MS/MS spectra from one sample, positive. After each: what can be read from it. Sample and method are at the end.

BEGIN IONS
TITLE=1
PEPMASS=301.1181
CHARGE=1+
79.0548 5 C6H7+
81.0705 4 C6H9+
91.0547 7 C7H7+
93.0703 5 C7H9+
95.0860 7 C7H11+
103.0546 12 C8H7+ (C8H10N2O4 lost)
105.0702 6 C8H9+ (C8H8N2O4 lost)
107.0494 6 C7H7O+ (C9H10N2O3 lost)
107.0859 5 C8H11+ (C8H6N2O4 lost)
119.0857 4 C9H11+ (C7H6N2O4 lost)
120.0810 21 C8H10N+ (C8H7NO4 lost)
126.0550 5 C6H8NO2+ (C10H9NO2 lost)
130.0652 4 C9H8N+ (C7H9NO4 lost)
131.0492 6 C9H7O+ (C7H10N2O3 lost)
131.0856 4 C10H11+ (C6H6N2O4 lost)
136.0393 15 C7H6NO2+ (C9H11NO2 lost)
145.1012 6 C11H13+ (C5H4N2O4 lost)
154.0498 7 C7H8NO3+ (C9H9NO lost)
159.1168 4 C12H15+ (C4H2N2O4 lost)
169.0860 4 C9H13O3+ (C7H4N2O lost)
198.0913 11 C13H12NO+ (C3H5NO3 lost)
213.1024 4 C13H13N2O+ (C3H4O3 lost)
237.1019 4 C15H13N2O+ (CH2O2 + H2O lost)
238.0862 6 C15H12NO2+ (CH5NO2 lost)
255.1127 10 C15H15N2O2+ (CH2O2 lost)
259.1075 6 C14H15N2O3+ (C2H2O lost)
265.1776 5
301.1180 100 C16H17N2O4+ precursor
END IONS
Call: C16H17N2O4+; most likely C16H16N2O4 as [M+H]+. No structure assigned. Class: Carboxylic acids and derivatives. RT = 11.0 min

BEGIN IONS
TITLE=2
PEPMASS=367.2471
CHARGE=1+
71.0862 22 C5H11+
79.0548 38 C6H7+
81.0705 72 C6H9+
83.0861 32 C6H11+
91.0547 28 C7H7+
93.0703 51 C7H9+
95.0496 22 C6H7O+
95.0860 45 C7H11+
97.1016 20 C7H13+
99.0809 18 C6H11O+
105.0702 40 C8H9+
107.0859 39 C8H11+
109.1015 54 C8H13+
119.0493 62 C8H7O+
119.0857 28 C9H11+
121.1013 21 C9H13+
123.0806 20 C8H11O+
123.1170 20 C9H15+
125.0962 19 C8H13O+
133.1012 23 C10H13+
135.1168 23 C10H15+
147.1168 18 C11H15+
151.1118 25 C10H15O+
173.1174 16 C9H17O3+ (C12H18O2 lost)
229.1433 26 C12H21O4+ (C9H14O lost)
259.2055 22 C18H27O+ (C3H8O4 lost)
277.2160 100 C18H29O2+ (C3H6O3 lost)
351.2531 41
END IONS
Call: Ion formula C21H35O5+; adduct and structure open. RT = 11.0 min

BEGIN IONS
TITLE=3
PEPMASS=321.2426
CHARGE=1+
79.0549 53 C6H7+
81.0705 99 C6H9+
83.0861 27 C6H11+
91.0547 44 C7H7+
93.0704 70 C7H9+
95.0860 100 C7H11+
97.1016 36 C7H13+
105.0703 70 C8H9+
107.0859 95 C8H11+
109.1015 77 C8H13+
119.0857 59 C9H11+
121.0642 33 C8H9O+
121.1014 88 C9H13+
123.1170 34 C9H15+ (C11H18O3 lost)
131.0855 28 C10H11+ (C10H22O3 lost)
133.1013 70 C10H13+ (C10H20O3 lost)
135.1168 47 C10H15+ (C10H18O3 lost)
145.1011 42 C11H13+ (C9H20O3 lost)
147.1167 43 C11H15+ (C9H18O3 lost)
149.1326 63 C11H17+ (C9H16O3 lost)
159.1169 28 C12H15+ (C8H18O3 lost)
161.1325 30 C12H17+ (C8H16O3 lost)
162.0911 35
233.1535 30 C15H21O2+ (C5H12O lost)
289.1793 91
293.2226 43
303.2289 79
321.2384 48
END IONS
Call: Ion formula C20H33O3+; adduct and structure open. RT = 11.3 min

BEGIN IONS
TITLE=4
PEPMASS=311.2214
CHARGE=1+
71.0862 20 C5H11+
79.0548 20 C6H7+
81.0705 34 C6H9+
91.0547 26 C7H7+
93.0704 35 C7H9+
95.0496 17 C6H7O+
95.0860 69 C7H11+
99.0808 23 C6H11O+
105.0702 18 C8H9+
107.0858 20 C8H11+
109.1015 38 C8H13+
119.0857 27 C9H11+ (C9H20O4 lost)
121.1013 21 C9H13+ (C9H18O4 lost)
125.0962 23 C8H13O+ (C10H18O3 lost)
131.0856 18 C10H11+ (C8H20O4 lost)
133.1012 44 C10H13+ (C8H18O4 lost)
137.0961 21 C9H13O+ (C9H18O3 lost)
151.1118 24 C10H15O+ (C8H16O3 lost)
155.1066 40 C9H15O2+ (C9H16O2 lost)
167.1066 20 C10H15O2+ (C8H16O2 lost)
209.1171 54 C12H17O3+ (C6H14O lost)
229.1949 18 C17H25+ (CH6O4 lost)
237.1120 46
247.2055 19 C17H27O+ (CH2O2 + H2O lost)
270.3153 27
275.2003 53 C18H27O2+ (2 H2O lost)
293.2105 100 C18H29O3+ (H2O lost)
311.2180 32
END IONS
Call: Ion formula C18H31O4+; adduct and structure open. Class: Fatty Acyls. RT = 11.0 min

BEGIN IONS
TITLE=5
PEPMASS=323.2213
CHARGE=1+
79.0549 27 C6H7+
80.0582 9
81.0705 100 C6H9+
82.0738 30
83.0861 13 C6H11+
91.0547 10 C7H7+
93.0704 20 C7H9+
94.0737 11
95.0497 9 C6H7O+
95.0860 42 C7H11+
96.0895 8
97.1017 10 C7H13+
100.0398 20
105.0702 10 C8H9+
107.0859 15 C8H11+
109.0651 57 C7H9O+
109.1015 19 C8H13+
110.0684 32
119.0859 8 C9H11+
121.1014 13 C9H13+
123.0806 14 C8H11O+
135.1170 8 C10H15+ (C9H16O4 lost)
224.2375 11
274.1880 16
280.1962 13
292.1983 16
306.2114 31
306.2434 41
END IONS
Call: Ion formula C19H31O4+; adduct and structure open. RT = 11.0 min

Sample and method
Organism or sample type: Streptomyces clavuligerus
Acquired on: Q Exactive
Extract: methanol
Genotype: nocE overexpression
Study: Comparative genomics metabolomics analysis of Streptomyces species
